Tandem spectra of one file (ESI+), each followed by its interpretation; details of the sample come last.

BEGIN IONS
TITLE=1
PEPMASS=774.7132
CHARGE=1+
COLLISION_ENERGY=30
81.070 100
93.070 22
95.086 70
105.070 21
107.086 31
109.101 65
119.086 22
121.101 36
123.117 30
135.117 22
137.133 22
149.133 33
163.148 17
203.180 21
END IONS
C53H92NO2+; most likely C53H88O2 as [M+NH4]+. No structure assigned. Eluted at 10.0 min.
Fragment ions: 203.180 C15H23+; 163.148 C12H19+; 149.133 C11H17+; 137.133 C10H17+; 135.117 C10H15+; 123.117 C9H15+; 121.101 C9H13+; 119.086 C9H11+; 109.101 C8H13+; 107.086 C8H11+; 105.070 C8H9+; 95.086 C7H11+; 93.070 C7H9+; 81.070 C6H9+

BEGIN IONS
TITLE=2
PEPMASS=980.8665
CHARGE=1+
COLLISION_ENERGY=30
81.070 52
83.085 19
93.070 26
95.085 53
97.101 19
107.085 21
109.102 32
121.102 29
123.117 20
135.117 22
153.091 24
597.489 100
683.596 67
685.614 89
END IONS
triacylglycerol; TG 60:6; C63H110O6; [M+NH4]+. Sum composition; the individual chains are not resolved. Eluted at 11.0 min.
Fragment ions: 685.614 C45H81O4+; 683.596 C45H79O4+; 597.489 C39H65O4+; 153.091 C9H13O2+; 135.117 C10H15+; 123.117 C9H15+; 121.102 C9H13+; 109.102 C8H13+; 107.085 C8H11+; 97.101 C7H13+; 95.085 C7H11+; 93.070 C7H9+; 83.085 C6H11+; 81.070 C6H9+

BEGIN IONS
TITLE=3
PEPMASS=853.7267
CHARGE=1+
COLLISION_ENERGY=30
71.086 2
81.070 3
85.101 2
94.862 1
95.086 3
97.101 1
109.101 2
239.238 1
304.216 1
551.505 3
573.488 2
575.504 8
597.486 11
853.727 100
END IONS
C53H98NaO6+; most likely C53H98O6 as [M+Na]+. No structure assigned. Likely class: Glycerolipids. Eluted at 10.4 min.
Fragment ions: 853.727 C53H98NaO6+ (precursor); 597.486 C37H66NaO4+; 575.504 C37H67O4+; 551.505 C35H67O4+; 239.238 C16H31O+; 109.101 C8H13+; 97.101 C7H13+; 95.086 C7H11+; 85.101 C6H13+; 81.070 C6H9+; 71.086 C5H11+

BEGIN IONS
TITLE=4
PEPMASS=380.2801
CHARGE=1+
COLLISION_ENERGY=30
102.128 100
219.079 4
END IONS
Ion formula C22H38NO4+; adduct and structure open. Eluted at 12.6 min.
Fragment ions: 102.128 C6H16N+

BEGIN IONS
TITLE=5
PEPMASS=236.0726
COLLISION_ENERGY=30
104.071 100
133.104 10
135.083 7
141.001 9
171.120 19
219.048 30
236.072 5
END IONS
Not annotated. Eluted at 9.8 min.

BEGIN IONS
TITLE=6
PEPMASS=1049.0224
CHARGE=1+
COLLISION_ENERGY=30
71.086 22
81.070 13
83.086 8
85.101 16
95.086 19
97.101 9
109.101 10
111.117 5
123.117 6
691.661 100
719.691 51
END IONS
Best ion formula, uncertain: C67H134NO6+. Eluted at 12.3 min.
Fragment ions: 719.691 C47H91O4+; 691.661 C45H87O4+; 123.117 C9H15+; 111.117 C8H15+; 109.101 C8H13+; 97.101 C7H13+; 95.086 C7H11+; 85.101 C6H13+; 83.086 C6H11+; 81.070 C6H9+; 71.086 C5H11+

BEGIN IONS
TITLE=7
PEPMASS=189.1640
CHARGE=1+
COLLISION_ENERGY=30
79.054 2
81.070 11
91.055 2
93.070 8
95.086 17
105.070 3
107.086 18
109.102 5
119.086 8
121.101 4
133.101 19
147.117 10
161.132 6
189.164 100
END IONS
Ion formula C14H21+; adduct and structure open. Eluted at 11.7 min.
Fragment ions: 189.164 C14H21+ (precursor); 161.132 C12H17+ (C2H4 lost); 147.117 C11H15+ (C3H6 lost); 133.101 C10H13+ (C4H8 lost); 121.101 C9H13+ (C5H8 lost); 119.086 C9H11+ (C5H10 lost); 109.102 C8H13+ (C6H8 lost); 107.086 C8H11+ (C6H10 lost); 105.070 C8H9+ (C6H12 lost); 95.086 C7H11+ (C7H10 lost); 93.070 C7H9+ (C7H12 lost); 91.055 C7H7+ (C7H14 lost); 81.070 C6H9+; 79.054 C6H7+

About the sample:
Species: Arabidopsis thaliana
Mass spectrometer: Thermo Q Exactive HF hybrid Orbitrap
Sample: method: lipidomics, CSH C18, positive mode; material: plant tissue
Title: Arabidopsis Nit1 knockout metabolomics
